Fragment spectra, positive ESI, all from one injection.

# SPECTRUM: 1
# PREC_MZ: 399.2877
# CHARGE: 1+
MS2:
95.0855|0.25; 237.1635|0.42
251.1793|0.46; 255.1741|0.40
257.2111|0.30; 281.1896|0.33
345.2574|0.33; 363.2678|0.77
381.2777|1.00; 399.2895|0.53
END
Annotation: Composition C26H39O3+; not identified further. Confidence 1.00. RT = 329 s.
Peaks: m/z 95.0855 C7H11+ | m/z 237.1635 C18H21+ | m/z 251.1793 C19H23+ | m/z 255.1741 C18H23O+ | m/z 257.2111 C15H29O3+ | m/z 281.1896 C20H25O+ | m/z 345.2574 C26H33+ loss of 3 H2O | m/z 363.2678 C26H35O+ loss of 2 H2O | m/z 381.2777 C26H37O2+ loss of H2O | m/z 399.2895 C26H39O3+ (precursor)

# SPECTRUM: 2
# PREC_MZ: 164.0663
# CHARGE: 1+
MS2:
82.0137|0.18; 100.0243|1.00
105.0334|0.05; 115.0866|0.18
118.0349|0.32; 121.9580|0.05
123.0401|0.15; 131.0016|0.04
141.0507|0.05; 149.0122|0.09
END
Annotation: Unassigned. RT = 330 s

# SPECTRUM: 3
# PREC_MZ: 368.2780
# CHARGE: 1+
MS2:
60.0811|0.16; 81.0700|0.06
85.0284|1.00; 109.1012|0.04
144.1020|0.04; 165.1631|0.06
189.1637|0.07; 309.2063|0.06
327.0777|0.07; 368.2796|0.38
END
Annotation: Fragments are those of a acylcarnitine. Mass fits CAR 14:2, C21H37NO4, as [M+H]+. RT = 336 s.
Peaks: m/z 60.0811 C3H10N+ | m/z 81.0700 C6H9+ | m/z 85.0284 C4H5O2+ | m/z 109.1012 C8H13+ | m/z 144.1020 C7H14NO2+ | m/z 165.1631 C12H21+ | m/z 189.1637 C14H21+ | m/z 309.2063 C18H29O4+ loss of C3H9N | m/z 368.2796 C21H38NO4+ (precursor)

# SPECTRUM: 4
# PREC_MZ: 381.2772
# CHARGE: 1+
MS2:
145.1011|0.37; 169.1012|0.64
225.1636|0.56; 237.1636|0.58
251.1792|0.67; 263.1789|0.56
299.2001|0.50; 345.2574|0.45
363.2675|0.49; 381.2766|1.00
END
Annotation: Best ion formula, uncertain: C26H37O2+. Confidence 0.87. Co-elutes with scan 1, which gives this ion as a fragment: possibly formed in the source. RT = 329 s.
Peaks: m/z 145.1011 C11H13+ | m/z 169.1012 C13H13+ | m/z 225.1636 C17H21+ | m/z 237.1636 C18H21+ | m/z 251.1792 C19H23+ | m/z 263.1789 C20H23+ | m/z 299.2001 C20H27O2+ loss of C6H10 | m/z 345.2574 C26H33+ loss of 2 H2O | m/z 363.2675 C26H35O+ loss of H2O | m/z 381.2766 C26H37O2+ (precursor)

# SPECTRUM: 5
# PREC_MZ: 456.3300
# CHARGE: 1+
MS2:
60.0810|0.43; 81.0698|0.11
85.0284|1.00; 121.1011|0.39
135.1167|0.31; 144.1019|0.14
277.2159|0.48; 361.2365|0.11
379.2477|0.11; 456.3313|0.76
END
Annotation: CAR 18:2;O2, C25H45NO6, [M+H]+; acylcarnitine by its class-specific fragments. RT = 326 s.
Peaks: m/z 60.0810 C3H10N+ | m/z 81.0698 C6H9+ | m/z 85.0284 C4H5O2+ | m/z 121.1011 C9H13+ | m/z 135.1167 C10H15+ | m/z 144.1019 C7H14NO2+ | m/z 277.2159 C18H29O2+ | m/z 361.2365 C22H33O4+ loss of C3H13NO2 | m/z 379.2477 C22H35O5+ loss of C3H11NO | m/z 456.3313 C25H46NO6+ (precursor)

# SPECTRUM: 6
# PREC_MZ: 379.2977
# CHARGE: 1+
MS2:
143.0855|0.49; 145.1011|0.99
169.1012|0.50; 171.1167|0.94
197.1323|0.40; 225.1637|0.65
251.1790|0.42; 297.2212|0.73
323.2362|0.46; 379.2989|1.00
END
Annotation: Composition C27H39O+; not identified further. Class: Steroids and steroid derivatives. Confidence 1.00. RT = 322 s.
Peaks: m/z 143.0855 C11H11+ | m/z 145.1011 C11H13+ | m/z 169.1012 C13H13+ | m/z 171.1167 C13H15+ | m/z 197.1323 C15H17+ | m/z 225.1637 C17H21+ | m/z 251.1790 C19H23+ | m/z 297.2212 C21H29O+ loss of C6H10 | m/z 323.2362 C23H31O+ loss of C4H8 | m/z 379.2989 C27H39O+ (precursor)

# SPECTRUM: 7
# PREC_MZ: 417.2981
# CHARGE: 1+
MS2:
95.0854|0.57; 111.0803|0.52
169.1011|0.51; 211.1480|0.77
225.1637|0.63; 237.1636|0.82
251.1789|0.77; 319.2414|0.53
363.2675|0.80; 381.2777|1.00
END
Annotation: Best ion formula, uncertain: C26H41O4+. Confidence 0.88. RT = 329 s.
Peaks: m/z 95.0854 C7H11+ | m/z 111.0803 C7H11O+ | m/z 169.1011 C13H13+ | m/z 211.1480 C16H19+ | m/z 225.1637 C17H21+ | m/z 319.2414 C24H31+ loss of C2H10O4 | m/z 363.2675 C26H35O+ loss of 3 H2O | m/z 381.2777 C26H37O2+ loss of 2 H2O

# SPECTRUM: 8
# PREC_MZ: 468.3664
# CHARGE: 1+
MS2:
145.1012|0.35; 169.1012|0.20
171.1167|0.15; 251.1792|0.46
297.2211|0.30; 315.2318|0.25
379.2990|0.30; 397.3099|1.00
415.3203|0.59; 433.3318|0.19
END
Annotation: Likely formula C27H46O5 ([M+NH4]+, ion C27H50NO5+). Class: Steroids and steroid derivatives. Confidence 0.95. RT = 320 s.
Peaks: m/z 145.1012 C11H13+ | m/z 169.1012 C13H13+ | m/z 171.1167 C13H15+ | m/z 251.1792 C19H23+ | m/z 379.2990 C27H39O+ loss of H11NO4 | m/z 397.3099 C27H41O2+ loss of H9NO3 | m/z 415.3203 C27H43O3+ loss of 2 H2O + NH3 | m/z 433.3318 C27H45O4+ loss of H2O + NH3

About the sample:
Organism: Canis lupus
Instrument: Q Exactive
Method: LC-MS/MS, Q Exactive, DDA
Extract: 50% methanol
Material: feces
Study: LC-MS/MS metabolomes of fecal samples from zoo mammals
Tags: Feces
Repository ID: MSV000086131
